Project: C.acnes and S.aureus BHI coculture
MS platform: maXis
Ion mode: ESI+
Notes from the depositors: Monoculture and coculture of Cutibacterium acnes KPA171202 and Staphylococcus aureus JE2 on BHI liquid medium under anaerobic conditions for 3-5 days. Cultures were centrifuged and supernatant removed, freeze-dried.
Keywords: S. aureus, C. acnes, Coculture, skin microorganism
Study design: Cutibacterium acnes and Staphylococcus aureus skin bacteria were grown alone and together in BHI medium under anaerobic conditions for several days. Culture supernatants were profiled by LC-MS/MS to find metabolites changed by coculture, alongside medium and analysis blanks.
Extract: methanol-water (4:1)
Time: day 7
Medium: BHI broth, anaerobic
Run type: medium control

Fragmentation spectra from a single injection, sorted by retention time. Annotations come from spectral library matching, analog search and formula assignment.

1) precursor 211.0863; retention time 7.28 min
strong (>30%): 169.075 [C11H9N2+ (loss of C2H2O)] 193.075 [C13H9N2+ (loss of H2O)] 211.086 [C13H11N2O+ precursor]
medium (5-30%): 167.061 [C11H7N2+ (loss of C2H4O)] 170.078 185.073 192.067 194.079
weak (<5%): 168.065
ID: [M+H]+, C13H10N2O, CC(=O)c1nccc2c1[nH]c1ccccc12, 1-acetyl beta carboline [level 2]. Class: Alkaloids and derivatives > Harmala alkaloids.

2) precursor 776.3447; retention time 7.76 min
strong (>30%): 203.102 411.188
medium (5-30%): 136.075 [C8H10NO+] 159.076 [C6H11N2O3+] 197.130 204.104 225.122 [C11H17N2O3+] 340.148 366.164 367.166 383.192 [C17H27N4O6+] 412.189 413.193 546.251 574.252 [C32H36N3O7+]
weak (<5%): 384.192
ID: Ion C35H50N7O13+, likely [M+H]+ of C35H49N7O13; structure open. Likely class: Polypeptides.
Structure candidates for C35H49N7O13 [M+H]+, most likely first: 0.10 CC(C)CC(NC(=O)C1CCC(=O)N1)C(=O)NC(CC(=O)O)C(=O)NC(C)C(=O)NC(Cc1ccc(O)cc1)C(=O)N1CCCC1C(=O)NC(CO)C(=O)O (in silico) | 0.90 other

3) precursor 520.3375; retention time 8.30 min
strong (>30%): 184.073 [C5H15NO4P+]
medium (5-30%): 104.106 [C5H14NO+] 125.001 185.075
weak (<5%): 158.090 215.129 520.342 [C26H51NO7P+ precursor]
ID: Fragments are those of a lysophosphatidylcholine. Mass fits LPC 18:2, C26H50NO7P, as [M+H]+. The chain is known only by its carbons and double bonds.

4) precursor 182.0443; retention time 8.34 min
strong (>30%): 108.044 [C6H6NO+ (loss of C2H2O3)] 136.039 [C7H6NO2+ (loss of CH2O2)] 154.049 [C7H8NO3+ (loss of CO)]
medium (5-30%): 109.046 126.053 137.042 155.052
ID: The ion is C8H8NO4+. May be an in-source fragment.

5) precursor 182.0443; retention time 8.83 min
strong (>30%): 108.044 [C6H6NO+ (loss of C2H2O3)] 136.039 [C7H6NO2+ (loss of CH2O2)] 154.050 [C7H8NO3+ (loss of CO)]
medium (5-30%): 126.057 137.044 155.051
ID: Ion C8H8NO4+, likely [M+H]+ of C8H7NO4; structure open.

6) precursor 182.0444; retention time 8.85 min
strong (>30%): 108.044 [C6H6NO+ (loss of C2H2O3)] 136.039 [C7H6NO2+ (loss of CH2O2)] 154.049 [C7H8NO3+ (loss of CO)]
medium (5-30%): 109.047 126.056 137.041 155.053
ID: Ion C8H8NO4+, likely [M+H]+ of C8H7NO4; structure open.

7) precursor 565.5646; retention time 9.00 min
strong (>30%): 282.279 [C18H36NO+] 310.310 [C20H40NO+]
medium (5-30%): 172.098 281.295 [C18H37N2+] 283.111 283.281 284.286 299.305 [C18H39N2O+] 309.118 309.330 311.311 327.338 328.340
weak (<5%): 191.087 312.319 319.155
ID: Ion C36H73N2O2+, likely [M+H]+ of C36H72N2O2; structure open. Likely class: Fatty Acyls.
Structure candidates for C36H72N2O2 [M+H]+, most likely first: 0.62 N-[2-(hexadecanoylamino)ethyl]octadecanamide, CCCCCCCCCCCCCCCCCC(=O)NCCNC(=O)CCCCCCCCCCCCCCC | 0.38 other

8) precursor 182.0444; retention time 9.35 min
strong (>30%): 108.044 [C6H6NO+ (loss of C2H2O3)] 136.039 [C7H6NO2+ (loss of CH2O2)] 154.049 [C7H8NO3+ (loss of CO)]
medium (5-30%): 109.047 126.054 [C6H8NO2+ (loss of C2O2)] 137.042 155.053
weak (<5%): 182.043 [C8H8NO4+ precursor]
ID: Ion C8H8NO4+, likely [M+H]+ of C8H7NO4; structure open.

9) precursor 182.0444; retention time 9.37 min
strong (>30%): 108.044 [C6H6NO+ (loss of C2H2O3)] 136.038 [C7H6NO2+ (loss of CH2O2)] 154.050 [C7H8NO3+ (loss of CO)]
medium (5-30%): 109.047 126.054 [C6H8NO2+ (loss of C2O2)] 137.042 155.053 182.046 [C8H8NO4+ precursor]
ID: Ion C8H8NO4+, likely [M+H]+ of C8H7NO4; structure open.

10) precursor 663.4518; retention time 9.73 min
strong (>30%): 439.202 [C26H32O4P+] 495.265 [C30H40O4P+] 551.326 [C34H48O4P+]
medium (5-30%): 309.279 383.141 440.209 496.267 552.337 607.389 [C38H56O4P+ (loss of C4H8)] 608.393 663.459
weak (<5%): 553.344
ID: [M+H]+, C42H63O4P, CC(C)(C)c1ccc(OP(=O)(Oc2ccc(C(C)(C)C)cc2C(C)(C)C)Oc2ccc(C(C)(C)C)cc2C(C)(C)C)c(C(C)(C)C)c1, Tris(2,4-di-tert-butylphenyl)phosphate [level 2]. Compound class: Organic acids and derivatives / Organic phosphoric acids and derivatives.

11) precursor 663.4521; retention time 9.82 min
strong (>30%): 439.203 [C26H32O4P+] 495.266 [C30H40O4P+] 496.270 551.328 [C34H48O4P+]
medium (5-30%): 383.138 [C22H24O4P+] 440.208 497.273 552.333 607.391 [C38H56O4P+ (loss of C4H8)] 608.393 [C38H57O4P+•] 663.452 [C42H64O4P+ precursor]
ID: [M+H]+, C42H63O4P, CC(C)(C)c1ccc(OP(=O)(Oc2ccc(C(C)(C)C)cc2C(C)(C)C)Oc2ccc(C(C)(C)C)cc2C(C)(C)C)c(C(C)(C)C)c1, Tris(2,4-di-tert-butylphenyl)phosphate [level 2]

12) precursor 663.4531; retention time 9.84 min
strong (>30%): 439.203 [C26H32O4P+] 495.264 [C30H40O4P+] 496.268 551.328 [C34H48O4P+]
medium (5-30%): 383.140 [C22H24O4P+] 440.206 497.271 552.331 607.390 [C38H56O4P+ (loss of C4H8)] 608.392 663.454 [C42H64O4P+ precursor]
weak (<5%): 553.334
ID: C42H63O4P, seen as [M+H]+. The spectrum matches Tris(2,4-di-tert-butylphenyl)phosphate, CC(C)(C)c1ccc(OP(=O)(Oc2ccc(C(C)(C)C)cc2C(C)(C)C)Oc2ccc(C(C)(C)C)cc2C(C)(C)C)c(C(C)(C)C)c1 (MSI level 2). Belongs to Organic acids and derivatives > Organic phosphoric acids and derivatives.

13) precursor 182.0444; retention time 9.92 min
strong (>30%): 108.044 [C6H6NO+ (loss of C2H2O3)] 136.039 [C7H6NO2+ (loss of CH2O2)] 154.050 [C7H8NO3+ (loss of CO)]
medium (5-30%): 126.056 137.042 155.053
weak (<5%): 109.047 118.029 [C7H4NO+ (loss of CH2O2 + H2O)]
ID: Ion C8H8NO4+, likely [M+H]+ of C8H7NO4; structure open.

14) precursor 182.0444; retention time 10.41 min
strong (>30%): 108.044 [C6H6NO+ (loss of C2H2O3)] 136.039 [C7H6NO2+ (loss of CH2O2)] 154.049 [C7H8NO3+ (loss of CO)]
medium (5-30%): 118.030 126.055 [C6H8NO2+ (loss of C2O2)] 137.041 155.053
ID: Ion C8H8NO4+, likely [M+H]+ of C8H7NO4; structure open.

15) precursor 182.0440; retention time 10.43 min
strong (>30%): 108.044 [C6H6NO+ (loss of C2H2O3)] 136.039 [C7H6NO2+ (loss of CH2O2)] 154.049 [C7H8NO3+ (loss of CO)]
medium (5-30%): 126.055 [C6H8NO2+ (loss of C2O2)] 155.054
weak (<5%): 109.045 137.043
ID: Ion C8H8NO4+, likely [M+H]+ of C8H7NO4; structure open.

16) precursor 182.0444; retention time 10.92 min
strong (>30%): 108.044 [C6H6NO+ (loss of C2H2O3)] 136.039 [C7H6NO2+ (loss of CH2O2)] 154.049 [C7H8NO3+ (loss of CO)]
medium (5-30%): 109.049 115.057 126.054 [C6H8NO2+ (loss of C2O2)] 155.053
weak (<5%): 137.037
ID: Ion C8H8NO4+, likely [M+H]+ of C8H7NO4; structure open.

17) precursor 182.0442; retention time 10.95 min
strong (>30%): 108.044 [C6H6NO+ (loss of C2H2O3)] 136.038 [C7H6NO2+ (loss of CH2O2)] 154.049 [C7H8NO3+ (loss of CO)]
medium (5-30%): 137.040 155.052
weak (<5%): 182.045 [C8H8NO4+ precursor]
ID: Ion C8H8NO4+, likely [M+H]+ of C8H7NO4; structure open.

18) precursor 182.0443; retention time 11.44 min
strong (>30%): 108.044 [C6H6NO+ (loss of C2H2O3)] 136.039 [C7H6NO2+ (loss of CH2O2)] 154.049 [C7H8NO3+ (loss of CO)]
medium (5-30%): 106.076 109.028 [C6H5O2+ (loss of C2H3NO2)] 115.054 118.028 [C7H4NO+ (loss of CH2O2 + H2O)] 132.078 135.097 155.053
ID: Ion C8H8NO4+, likely [M+H]+ of C8H7NO4; structure open.
